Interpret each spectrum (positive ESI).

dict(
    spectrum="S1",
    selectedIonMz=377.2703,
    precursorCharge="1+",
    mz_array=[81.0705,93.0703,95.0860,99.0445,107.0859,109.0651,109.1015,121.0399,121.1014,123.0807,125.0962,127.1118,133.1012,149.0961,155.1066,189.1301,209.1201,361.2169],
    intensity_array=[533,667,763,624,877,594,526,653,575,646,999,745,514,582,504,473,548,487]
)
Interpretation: Fragment formulas: 127.1118 C8H15O+, 107.0859 C8H11+, 95.0860 C7H11+, 93.0703 C7H9+. Formula only (level 4): ion C23H37O4+; adduct uncertain. Retention 246 s.

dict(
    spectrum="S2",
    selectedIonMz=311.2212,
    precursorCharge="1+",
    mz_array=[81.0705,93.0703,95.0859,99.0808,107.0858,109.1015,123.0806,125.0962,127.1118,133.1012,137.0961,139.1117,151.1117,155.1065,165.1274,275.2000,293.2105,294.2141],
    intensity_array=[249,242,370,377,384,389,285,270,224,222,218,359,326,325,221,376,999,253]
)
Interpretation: Fragments: 293.2105 C18H29O3+, 109.1015 C8H13+, 107.0858 C8H11+, 99.0808 C6H11O+. The ion is C18H31O4+. (p = 1.00). Retention 247 s.

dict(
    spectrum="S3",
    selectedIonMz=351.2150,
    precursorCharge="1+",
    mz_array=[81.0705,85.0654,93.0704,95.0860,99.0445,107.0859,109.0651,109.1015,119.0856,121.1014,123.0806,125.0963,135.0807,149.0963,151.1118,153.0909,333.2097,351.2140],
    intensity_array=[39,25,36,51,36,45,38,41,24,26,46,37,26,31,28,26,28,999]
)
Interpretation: No confident match or formula. Retention 248 s.

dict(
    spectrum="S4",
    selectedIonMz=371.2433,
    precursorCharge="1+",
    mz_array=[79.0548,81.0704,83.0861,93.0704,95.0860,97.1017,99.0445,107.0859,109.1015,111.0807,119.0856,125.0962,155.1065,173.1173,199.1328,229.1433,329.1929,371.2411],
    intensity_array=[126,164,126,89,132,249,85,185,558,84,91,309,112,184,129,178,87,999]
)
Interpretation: Peaks explained: 109.1015 C8H13+, 107.0859 C8H11+, 97.1017 C7H13+. Formula only (level 4): ion C20H35O6+; adduct uncertain. Retention 250 s.

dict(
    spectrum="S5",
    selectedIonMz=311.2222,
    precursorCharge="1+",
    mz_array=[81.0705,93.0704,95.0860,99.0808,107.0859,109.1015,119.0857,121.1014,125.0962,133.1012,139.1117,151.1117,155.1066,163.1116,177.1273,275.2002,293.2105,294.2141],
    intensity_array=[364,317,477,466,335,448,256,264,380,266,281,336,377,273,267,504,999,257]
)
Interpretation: Fragments: 293.2105 C18H29O3+, 275.2002 C18H27O2+, 99.0808 C6H11O+, 95.0860 C7H11+. The ion is C18H31O4+. (p = 1.00). Retention 253 s.

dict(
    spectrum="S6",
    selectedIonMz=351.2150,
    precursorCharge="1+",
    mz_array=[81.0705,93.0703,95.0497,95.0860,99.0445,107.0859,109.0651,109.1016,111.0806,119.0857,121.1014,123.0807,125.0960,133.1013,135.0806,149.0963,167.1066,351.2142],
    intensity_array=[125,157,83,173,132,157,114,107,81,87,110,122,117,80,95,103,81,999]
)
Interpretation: Main product ions: 107.0859 C8H11+, 95.0860 C7H11+, 93.0703 C7H9+, 81.0705 C6H9+. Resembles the [M+H-H2O]+ spectrum of FA 18:3;O2 (m/z 293.2111); the precursor differs by +C2H2O2. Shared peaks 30, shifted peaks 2. Ion formula C20H31O5+. The link is tentative. Retention 254 s.

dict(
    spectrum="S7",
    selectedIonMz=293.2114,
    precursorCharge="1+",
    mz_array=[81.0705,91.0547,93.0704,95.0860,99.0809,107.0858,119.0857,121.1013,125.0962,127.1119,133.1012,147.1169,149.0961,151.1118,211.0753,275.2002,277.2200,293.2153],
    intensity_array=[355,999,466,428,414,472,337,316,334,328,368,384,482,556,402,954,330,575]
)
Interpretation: Assigned ions: 275.2002 C18H27O2+, 91.0547 C7H7+. The ion is C18H29O3+. (p = 1.00). Retention 255 s.

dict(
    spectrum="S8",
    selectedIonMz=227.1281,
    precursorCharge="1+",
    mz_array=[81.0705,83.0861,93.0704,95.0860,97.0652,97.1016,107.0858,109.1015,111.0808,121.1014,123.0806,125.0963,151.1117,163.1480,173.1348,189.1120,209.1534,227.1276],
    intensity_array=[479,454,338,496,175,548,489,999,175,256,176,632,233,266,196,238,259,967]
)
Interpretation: Assigned ions: 109.1015 C8H13+, 107.0858 C8H11+, 97.1016 C7H13+, 95.0860 C7H11+, 83.0861 C6H11+, 81.0705 C6H9+. The ion is C12H19O4+. (p = 0.99). Retention 259 s.

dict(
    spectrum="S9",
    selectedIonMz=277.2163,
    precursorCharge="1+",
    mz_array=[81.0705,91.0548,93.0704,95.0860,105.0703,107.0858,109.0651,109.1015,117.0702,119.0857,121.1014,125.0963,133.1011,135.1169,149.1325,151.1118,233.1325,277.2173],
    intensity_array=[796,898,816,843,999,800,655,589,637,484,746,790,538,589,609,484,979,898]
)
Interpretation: Fragment formulas: 107.0858 C8H11+, 105.0703 C8H9+, 95.0860 C7H11+, 93.0704 C7H9+, 91.0548 C7H7+, 81.0705 C6H9+. The ion is C18H29O2+. (p = 1.00). Retention 265 s.

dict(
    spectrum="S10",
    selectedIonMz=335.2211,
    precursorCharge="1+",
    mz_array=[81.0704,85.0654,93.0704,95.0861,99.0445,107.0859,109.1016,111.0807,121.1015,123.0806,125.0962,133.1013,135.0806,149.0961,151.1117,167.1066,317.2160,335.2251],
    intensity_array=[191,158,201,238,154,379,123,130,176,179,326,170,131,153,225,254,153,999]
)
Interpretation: Main product ions: 167.1066 C10H15O2+, 107.0859 C8H11+, 95.0861 C7H11+. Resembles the [M+H-H2O]+ spectrum of FA 18:3;O2 (m/z 293.2111); the precursor differs by +C2H2O. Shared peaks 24, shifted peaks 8. That gives C20H31O4+. Treat the relationship as a lead only. Retention 266 s.

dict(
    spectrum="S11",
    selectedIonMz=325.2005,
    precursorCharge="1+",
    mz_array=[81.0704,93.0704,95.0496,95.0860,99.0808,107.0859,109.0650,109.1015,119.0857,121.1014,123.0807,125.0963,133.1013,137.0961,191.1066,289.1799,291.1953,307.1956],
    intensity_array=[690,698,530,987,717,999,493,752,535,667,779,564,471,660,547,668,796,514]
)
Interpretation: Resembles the [M+H-H2O]+ spectrum of FA 18:3;O2 (m/z 293.2111); the precursor differs by +O2. (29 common, 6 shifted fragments) Ion formula C18H29O5+. The link is tentative. Retention 270 s.

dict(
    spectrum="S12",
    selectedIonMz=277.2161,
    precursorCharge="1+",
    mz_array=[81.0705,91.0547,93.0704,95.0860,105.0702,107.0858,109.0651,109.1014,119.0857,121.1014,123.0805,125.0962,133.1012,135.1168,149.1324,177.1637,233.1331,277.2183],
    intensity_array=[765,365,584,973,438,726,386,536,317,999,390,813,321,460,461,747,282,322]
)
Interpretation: Fragments: 177.1637 C13H21+, 121.1014 C9H13+, 107.0858 C8H11+, 95.0860 C7H11+, 93.0704 C7H9+, 81.0705 C6H9+. The ion is C18H29O2+. (p = 1.00). Retention 271 s.

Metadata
Organism: Homo sapiens
MS platform: Q Exactive
Preparation in this study: Skin swabs extracted and analysed by untargeted LC-MS/MS on a Q Exactive.
Material: skin swab
Title: MS Person Group 2
Accession: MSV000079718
